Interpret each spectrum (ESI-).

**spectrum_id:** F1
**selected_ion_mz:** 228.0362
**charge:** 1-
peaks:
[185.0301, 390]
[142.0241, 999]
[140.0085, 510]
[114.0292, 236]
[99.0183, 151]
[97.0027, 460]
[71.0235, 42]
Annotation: Tentative composition C6H6N5O5-. tR 6.0 min. CE 30.
Peak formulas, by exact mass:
  71.0235: C2H3N2O- loss of C4H3N3O4
  97.0027: C3HN2O2- loss of C3H5N3O3
  99.0183: C3H3N2O2- loss of C3H3N3O3
  114.0292: C3H4N3O2- loss of C3H2N2O3
  140.0085: C4H2N3O3- loss of C2H4N2O2
  142.0241: C4H4N3O3- loss of C2H2N2O2
  185.0301: C5H5N4O4- loss of HNCO

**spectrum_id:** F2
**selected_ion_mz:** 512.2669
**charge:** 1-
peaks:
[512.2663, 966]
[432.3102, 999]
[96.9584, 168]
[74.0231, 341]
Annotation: C26H43NO7S, seen as [M-H]-; assigned to Sulfoglycolithocholic acid, CC(CCC(=O)NCC(=O)O)C1CCC2C3CCC4CC(OS(=O)(=O)O)CCC4(C)C3CCC12C. tR 5.3 min. CE 30.
Peak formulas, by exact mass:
  74.0231: C2H4NO2- glycinate
  96.9584: HO4S- hydrogen sulfate
  432.3102: C26H42NO4- loss of SO3
  512.2663: C26H42NO7S- precursor
Possible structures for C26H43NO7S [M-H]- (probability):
  Sulfoglycolithocholic acid, CC(CCC(=O)NCC(=O)O)C1CCC2C3CCC4CC(OS(=O)(=O)O)CCC4(C)C3CCC12C: 0.97
  not listed: 0.03

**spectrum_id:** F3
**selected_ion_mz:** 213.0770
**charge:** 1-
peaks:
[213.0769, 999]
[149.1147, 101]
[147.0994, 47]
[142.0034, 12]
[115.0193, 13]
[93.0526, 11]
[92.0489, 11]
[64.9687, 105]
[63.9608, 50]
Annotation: Unknown. tR 5.0 min. CE 30.

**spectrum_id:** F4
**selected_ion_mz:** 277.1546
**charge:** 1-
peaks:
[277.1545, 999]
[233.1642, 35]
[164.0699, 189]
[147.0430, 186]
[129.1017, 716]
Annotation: Composition C15H21N2O3-; not identified further. tR 6.3 min. CE 30.
Peak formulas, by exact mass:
  129.1017: C6H13N2O- loss of C9H8O2
  147.0430: C9H7O2- loss of C6H14N2O
  164.0699: C9H10NO2- loss of C6H11NO
  233.1642: C14H21N2O- loss of CO2
  277.1545: C15H21N2O3- precursor

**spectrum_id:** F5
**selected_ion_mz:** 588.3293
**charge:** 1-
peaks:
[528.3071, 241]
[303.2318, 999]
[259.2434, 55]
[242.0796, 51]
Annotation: Fragments are those of a lysophosphatidylcholine. Mass fits LPC 20:4, C28H50NO7P, as [M+HCOO]-. The chain is known only by its carbons and double bonds. tR 5.4 min. CE 30.
Peak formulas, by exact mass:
  242.0796: C14H12NO3-
  303.2318: C20H31O2-
  528.3071: C27H47NO7P- loss of C2H4O2

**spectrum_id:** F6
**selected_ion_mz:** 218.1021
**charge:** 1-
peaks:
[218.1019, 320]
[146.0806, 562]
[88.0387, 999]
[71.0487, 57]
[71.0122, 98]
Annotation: [M-H]- of pantothenic acid (C9H17NO5); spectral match. CC(C)(CO)C(O)C(=O)NCCC(=O)O. Belongs to Organic oxygen compounds > Organooxygen compounds. tR 3.6 min. CE 30.
Peak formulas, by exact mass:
  71.0122: C3H3O2- loss of C6H13NO3
  71.0487: C4H7O- from *C(C)(C)CO
  88.0387: C3H6NO2- loss of C6H10O3
  146.0806: C6H12NO3- from *NC(=O)C(O)C(C)(C)CO
  218.1019: C9H16NO5- precursor

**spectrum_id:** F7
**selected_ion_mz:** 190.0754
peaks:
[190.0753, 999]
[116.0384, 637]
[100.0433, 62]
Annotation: No confident match or formula. tR 2.9 min. CE 30.

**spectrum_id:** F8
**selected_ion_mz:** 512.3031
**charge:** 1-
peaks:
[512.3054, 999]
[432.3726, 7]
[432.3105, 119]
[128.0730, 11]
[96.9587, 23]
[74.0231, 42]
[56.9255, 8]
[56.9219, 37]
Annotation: Not annotated. tR 5.4 min. CE 30.

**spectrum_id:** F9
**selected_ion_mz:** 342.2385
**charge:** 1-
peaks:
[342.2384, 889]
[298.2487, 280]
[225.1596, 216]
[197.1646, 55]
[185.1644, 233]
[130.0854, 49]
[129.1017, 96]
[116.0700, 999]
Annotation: Composition C17H32N3O4-; not identified further. tR 5.9 min. CE 30.
Peak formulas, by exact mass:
  116.0700: C5H10NO2-
  129.1017: C6H13N2O-
  130.0854: C6H12NO2-
  185.1644: C10H21N2O- loss of C7H11NO3
  197.1646: C11H21N2O- loss of C6H11NO3
  225.1596: C12H21N2O2- loss of C5H11NO2
  298.2487: C16H32N3O2- loss of CO2
  342.2384: C17H32N3O4- precursor

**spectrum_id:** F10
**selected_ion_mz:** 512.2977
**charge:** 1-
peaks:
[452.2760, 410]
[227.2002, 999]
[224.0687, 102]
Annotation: lysophosphatidylcholine; LPC 14:0; C22H46NO7P; [M+HCOO]-. tR 5.7 min. CE 30.
Peak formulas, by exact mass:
  224.0687: C14H10NO2-
  227.2002: C14H27O2-
  452.2760: C21H43NO7P- loss of C2H4O2

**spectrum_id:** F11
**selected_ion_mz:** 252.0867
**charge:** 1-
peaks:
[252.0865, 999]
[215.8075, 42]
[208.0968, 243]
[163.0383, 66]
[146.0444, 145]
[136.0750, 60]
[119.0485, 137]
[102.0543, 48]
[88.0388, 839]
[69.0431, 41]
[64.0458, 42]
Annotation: C12H15NO5, seen as [M-H]-. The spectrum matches N-Lactoyl-tyrosine (N-Lac-Tyr), CC(O)C(O)=NC(Cc1ccc(O)cc1)C(=O)O (MSI level 2). Belongs to Carboxylic acids and derivatives. tR 5.8 min. CE 30.
Peak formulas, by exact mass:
  88.0388: C3H6NO2- loss of C9H8O3
  102.0543: C4H8NO2- loss of C8H6O3
  119.0485: C8H7O- loss of C4H7NO4
  136.0750: C8H10NO- loss of C4H4O4
  146.0444: C5H8NO4- from *C(N=C(O)C(C)O)C(=O)O
  163.0383: C9H7O3- from *C(Cc1ccc(O)cc1)C(=O)O
  208.0968: C11H14NO3- loss of CO2
  252.0865: C12H14NO5- precursor

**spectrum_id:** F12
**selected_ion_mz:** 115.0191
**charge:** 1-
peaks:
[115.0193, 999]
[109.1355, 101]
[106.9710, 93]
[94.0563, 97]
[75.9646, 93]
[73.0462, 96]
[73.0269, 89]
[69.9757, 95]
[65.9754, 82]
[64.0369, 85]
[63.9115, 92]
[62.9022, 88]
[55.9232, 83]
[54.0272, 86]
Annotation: No annotation. tR 4.8 min. CE 30.

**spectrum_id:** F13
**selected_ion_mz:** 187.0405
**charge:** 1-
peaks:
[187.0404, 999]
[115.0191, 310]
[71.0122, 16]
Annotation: No annotation. tR 4.7 min. CE 30.

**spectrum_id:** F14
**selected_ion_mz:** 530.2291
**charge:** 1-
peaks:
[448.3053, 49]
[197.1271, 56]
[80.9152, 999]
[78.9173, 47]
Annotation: Unassigned. tR 4.5 min. CE 30.

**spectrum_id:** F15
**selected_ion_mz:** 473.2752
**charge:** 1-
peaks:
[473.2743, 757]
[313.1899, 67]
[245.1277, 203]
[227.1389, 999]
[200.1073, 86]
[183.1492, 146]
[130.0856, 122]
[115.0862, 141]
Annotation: Composition C25H37N4O5-; not identified further. Class: Polypeptides. tR 5.8 min. CE 30.
Peak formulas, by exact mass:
  115.0862: C5H11N2O-
  130.0856: C6H12NO2-
  183.1492: C10H19N2O-
  227.1389: C11H19N2O3-
  245.1277: C14H17N2O2-
  313.1899: C19H25N2O2- loss of C6H12N2O3
  473.2743: C25H37N4O5- precursor

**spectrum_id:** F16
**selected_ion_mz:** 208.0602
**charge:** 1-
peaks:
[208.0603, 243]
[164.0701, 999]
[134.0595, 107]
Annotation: Ion C10H10NO4-, likely [M-H]- of C10H11NO4; structure open. tR 5.1 min. CE 30.
Peak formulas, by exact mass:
  134.0595: C8H8NO- loss of C2H2O3
  164.0701: C9H10NO2- loss of CO2
  208.0603: C10H10NO4- precursor
Possible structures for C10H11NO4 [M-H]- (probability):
  4-(2-hydroxyethylcarbamoyl)benzoic acid, O=C(O)c1ccc(C(=O)NCCO)cc1: 0.09
  NC(C(=O)O)C(=O)c1ccc(CO)cc1 (in silico): 0.05
  CCC1(O)C(=O)OCc2c1cc[nH]c2=O: 0.04
  not listed: 0.82

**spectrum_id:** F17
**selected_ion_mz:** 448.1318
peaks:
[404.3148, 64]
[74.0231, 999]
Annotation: No annotation. tR 4.9 min. CE 30.

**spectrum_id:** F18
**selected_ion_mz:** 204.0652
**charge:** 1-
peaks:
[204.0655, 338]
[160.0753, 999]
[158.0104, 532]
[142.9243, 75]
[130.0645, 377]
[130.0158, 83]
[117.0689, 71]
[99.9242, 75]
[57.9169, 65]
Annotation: Composition C11H10NO3-; not identified further. tR 3.0 min. CE 30.
Peak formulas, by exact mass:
  117.0689: C9H9- loss of C2HNO3
  130.0645: C9H8N- loss of C2H2O3
  160.0753: C10H10NO- loss of CO2
  204.0655: C11H10NO3- precursor

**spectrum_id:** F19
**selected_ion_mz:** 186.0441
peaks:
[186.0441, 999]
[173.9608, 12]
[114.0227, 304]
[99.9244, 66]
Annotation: No confident match or formula. tR 4.4 min. CE 30.

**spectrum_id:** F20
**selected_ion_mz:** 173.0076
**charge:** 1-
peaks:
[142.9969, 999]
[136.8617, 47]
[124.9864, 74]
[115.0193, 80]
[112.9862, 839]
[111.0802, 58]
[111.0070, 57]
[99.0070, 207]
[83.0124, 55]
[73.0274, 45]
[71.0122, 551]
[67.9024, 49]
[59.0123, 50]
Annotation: Dehydroascorbic acid, C6H6O6, [M-H]-, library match (level 2). SMILES O=C1OC(C(O)CO)C(=O)C1=O. Class: Lactones. tR 4.7 min. CE 30.
Peak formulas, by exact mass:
  59.0123: C2H3O2- acetate or sugar cross-ring ion
  71.0122: C3H3O2- loss of C3H2O4
  83.0124: C4H3O2- loss of C2H2O4
  99.0070: C4H3O3- loss of C2H2O3
  111.0070: C5H3O3- loss of CH2O3
  112.9862: C4HO4- from *C1OC(=O)C(=O)C1=O
  142.9969: C5H3O5- loss of CH2O

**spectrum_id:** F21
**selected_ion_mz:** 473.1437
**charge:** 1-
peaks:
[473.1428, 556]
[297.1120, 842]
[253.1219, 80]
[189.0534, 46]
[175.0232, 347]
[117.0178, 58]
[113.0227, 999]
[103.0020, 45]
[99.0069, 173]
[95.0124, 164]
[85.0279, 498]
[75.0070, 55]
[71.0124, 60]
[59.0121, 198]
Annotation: Composition C24H25O10-; not identified further. tR 6.1 min. CE 30.
Peak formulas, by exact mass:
  71.0124: C3H3O2-
  75.0070: C2H3O3-
  85.0279: C4H5O2-
  95.0124: C5H3O2-
  99.0069: C4H3O3-
  103.0020: C3H3O4-
  113.0227: C5H5O3-
  117.0178: C4H5O4-
  175.0232: C6H7O6-
  189.0534: C11H9O3-
  253.1219: C17H17O2-
  297.1120: C18H17O4- loss of C6H8O6
  473.1428: C24H25O10- precursor

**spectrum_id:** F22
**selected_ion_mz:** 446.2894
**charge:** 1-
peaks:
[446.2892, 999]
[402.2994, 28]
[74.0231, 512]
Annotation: Ion C26H40NO5-, likely [M-H]- of C26H41NO5; structure open. Class: Steroids and steroid derivatives. tR 3.8 min. CE 30.
Peak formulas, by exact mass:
  74.0231: C2H4NO2-
  402.2994: C25H40NO3- loss of CO2
  446.2892: C26H40NO5- precursor
Possible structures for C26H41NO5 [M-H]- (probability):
  7-oxo-glycolithocholate, CC(CCC(=O)NCC(=O)O)C1CCC2C3C(=O)CC4CC(O)CCC4(C)C3CCC12C: 0.20
  CC(CCC(=O)NCC(=O)O)C1CCC2C3CCC4CC(=O)CCC4(C)C3CC(O)C12C (in silico): 0.05
  not listed: 0.75

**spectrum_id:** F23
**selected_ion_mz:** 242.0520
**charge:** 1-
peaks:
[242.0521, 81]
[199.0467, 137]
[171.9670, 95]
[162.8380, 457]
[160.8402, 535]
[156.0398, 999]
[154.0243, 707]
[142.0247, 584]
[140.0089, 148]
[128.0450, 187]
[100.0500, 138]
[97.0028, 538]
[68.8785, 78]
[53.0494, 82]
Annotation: Tentative composition C7H8N5O5-. tR 4.7 min. CE 30.
Peak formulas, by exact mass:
  97.0028: C3HN2O2- loss of C4H7N3O3
  100.0500: C3H6N3O- loss of C4H2N2O4
  128.0450: C4H6N3O2- loss of C3H2N2O3
  140.0089: C4H2N3O3- loss of C3H6N2O2
  142.0247: C4H4N3O3- loss of C3H4N2O2
  154.0243: C5H4N3O3- loss of C2H4N2O2
  156.0398: C5H6N3O3- loss of C2H2N2O2
  242.0521: C7H8N5O5- precursor

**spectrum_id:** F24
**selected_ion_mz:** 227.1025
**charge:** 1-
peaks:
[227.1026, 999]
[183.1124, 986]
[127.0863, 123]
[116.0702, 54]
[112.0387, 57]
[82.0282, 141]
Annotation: Composition C10H15N2O4-; not identified further. Class: Carboxylic acids and derivatives. tR 6.2 min. CE 30.
Peak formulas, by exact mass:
  82.0282: C4H4NO- loss of C6H11NO3
  112.0387: C5H6NO2- loss of C5H9NO2
  116.0702: C5H10NO2- loss of C5H5NO2
  127.0863: C6H11N2O- loss of C4H4O3
  183.1124: C9H15N2O2- loss of CO2
  227.1026: C10H15N2O4- precursor

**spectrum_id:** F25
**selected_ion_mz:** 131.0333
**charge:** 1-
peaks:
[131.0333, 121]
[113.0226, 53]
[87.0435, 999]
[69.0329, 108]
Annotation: Composition C5H7O4-; not identified further. tR 2.9 min. CE 30.
Peak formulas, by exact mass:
  69.0329: C4H5O- loss of CH2O3
  87.0435: C4H7O2- loss of CO2
  113.0226: C5H5O3- loss of H2O
  131.0333: C5H7O4- precursor

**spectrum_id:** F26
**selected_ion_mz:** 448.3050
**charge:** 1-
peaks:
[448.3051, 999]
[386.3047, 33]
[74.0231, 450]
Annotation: Glycoursodeoxycholic acid, CC(CCC(=O)NCC(=O)O)C1CCC2C3C(O)CC4CC(O)CCC4(C)C3CCC12C or a close isomer (C26H43NO5, [M-H]-). Class: Steroids and steroid derivatives. tR 4.8 min. CE 30.
Peak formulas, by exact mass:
  74.0231: C2H4NO2-
  386.3047: C25H40NO2- loss of CH2O3
  448.3051: C26H42NO5- precursor
Possible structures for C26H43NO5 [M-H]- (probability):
  glycodeoxycholic acid, CC(CCC(=O)NCC(=O)O)C1CCC2C3CCC4CC(O)CCC4(C)C3CC(O)C12C: 0.30
  Glycoursodeoxycholic acid, CC(CCC(=O)NCC(=O)O)C1CCC2C3C(O)CC4CC(O)CCC4(C)C3CCC12C: 0.14
  Glycohyodeoxycholic acid, CC(CCC(=O)NCC(=O)O)C1CCC2C3CC(O)C4CC(O)CCC4(C)C3CCC12C: 0.07
  not listed: 0.49

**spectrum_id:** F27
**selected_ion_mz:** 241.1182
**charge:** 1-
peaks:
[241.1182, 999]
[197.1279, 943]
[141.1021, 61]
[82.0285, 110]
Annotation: Ion C11H17N2O4-, likely [M-H]- of C11H18N2O4; structure open. Class: Carboxylic acids and derivatives. tR 5.3 min. CE 30.
Peak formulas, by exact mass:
  82.0285: C4H4NO- loss of C7H13NO3
  141.1021: C7H13N2O- loss of C4H4O3
  197.1279: C10H17N2O2- loss of CO2
  241.1182: C11H17N2O4- precursor
Possible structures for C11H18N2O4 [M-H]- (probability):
  Pyroglutamylleucine, CC(C)CC(NC(=O)C1CCC(=O)N1)C(=O)O: 0.41
  PyroglutamylIsoleucine, CCC(C)C(NC(=O)C1CCC(=O)N1)C(=O)O: 0.28
  2-[(5-oxopyrrolidine-2-carbonyl)amino]hexanoic acid, CCCCC(NC(=O)C1CCC(=O)N1)C(=O)O: 0.05
  not listed: 0.26

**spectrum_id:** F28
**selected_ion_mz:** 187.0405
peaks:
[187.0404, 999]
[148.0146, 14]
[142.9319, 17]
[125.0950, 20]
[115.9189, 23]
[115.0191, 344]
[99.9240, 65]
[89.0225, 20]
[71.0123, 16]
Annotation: No confident match or formula. tR 5.7 min. CE 30.

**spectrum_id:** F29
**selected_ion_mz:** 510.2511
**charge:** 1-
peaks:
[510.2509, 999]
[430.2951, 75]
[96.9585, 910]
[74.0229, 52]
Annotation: Ion C26H40NO7S-, likely [M-H]- of C26H41NO7S; structure open. tR 5.1 min. CE 30.
Peak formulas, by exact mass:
  74.0229: C2H4NO2-
  96.9585: HO4S-
  510.2509: C26H40NO7S- precursor
Possible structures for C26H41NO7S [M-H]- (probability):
  CC(CCC(=O)NCC(=O)O)C1CCC2C3CC=C4CC(OS(=O)(=O)O)CCC4(C)C3CCC12C: 0.49
  not listed: 0.51

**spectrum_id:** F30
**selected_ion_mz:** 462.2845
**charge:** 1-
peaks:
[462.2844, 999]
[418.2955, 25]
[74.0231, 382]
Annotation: Ion C26H40NO6-, likely [M-H]- of C26H41NO6; structure open. Class: Steroids and steroid derivatives. tR 5.7 min. CE 30.
Peak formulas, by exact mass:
  74.0231: C2H4NO2-
  462.2844: C26H40NO6- precursor

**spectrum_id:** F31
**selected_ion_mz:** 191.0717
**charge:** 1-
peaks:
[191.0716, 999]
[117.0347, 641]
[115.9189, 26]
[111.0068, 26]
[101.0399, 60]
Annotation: Not annotated. tR 3.0 min. CE 30.

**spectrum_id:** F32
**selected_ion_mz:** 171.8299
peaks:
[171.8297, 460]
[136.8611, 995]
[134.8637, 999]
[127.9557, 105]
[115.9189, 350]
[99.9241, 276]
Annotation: Not annotated. tR 4.4 min. CE 30.

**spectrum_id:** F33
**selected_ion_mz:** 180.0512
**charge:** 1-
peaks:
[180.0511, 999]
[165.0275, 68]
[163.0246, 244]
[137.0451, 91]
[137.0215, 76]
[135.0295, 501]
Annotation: Ion C6H6N5O2-, likely [M-H]- of C6H7N5O2; structure open. Class: Imidazopyrimidines. tR 6.1 min. CE 30.
Peak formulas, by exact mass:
  135.0295: C5H3N4O- loss of CH3NO
  137.0215: C5H3N3O2-•
  137.0451: C5H5N4O- loss of HNCO
  180.0511: C6H6N5O2- precursor
Possible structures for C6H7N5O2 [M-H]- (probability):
  2-imino-7-methyl-3H-purine-6,8-diol, Cn1c(=O)[nH]c2[nH]c(N)nc(=O)c21: 0.22
  2-amino-9-methyl-1,7-dihydropurine-6,8-dione, Cn1c(=O)[nH]c2c(=O)[nH]c(N)nc21: 0.19
  2-amino-3-methyl-7,9-dihydropurine-6,8-dione, Cn1c(N)nc(=O)c2[nH]c(=O)[nH]c21: 0.08
  Cn1c(=O)[nH]c2c(N)[nH]c(=O)nc21: 0.08
  2-amino-4a,5,7,8-tetrahydropteridine-4,6-dione, NC1=NC(=O)C2NC(=O)CNC2=N1: 0.04
  not listed: 0.39

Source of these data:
Organism or sample type: Homo sapiens
MS platform: Thermo Q Exactive Plus Orbitrap
Study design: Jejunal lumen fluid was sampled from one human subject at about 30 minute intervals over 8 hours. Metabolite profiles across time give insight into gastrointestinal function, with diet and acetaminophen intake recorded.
This injection: method: HILIC, negative mode; time: time point 18; material: jejunum lumen supernatant; factor: Time point 18
Study: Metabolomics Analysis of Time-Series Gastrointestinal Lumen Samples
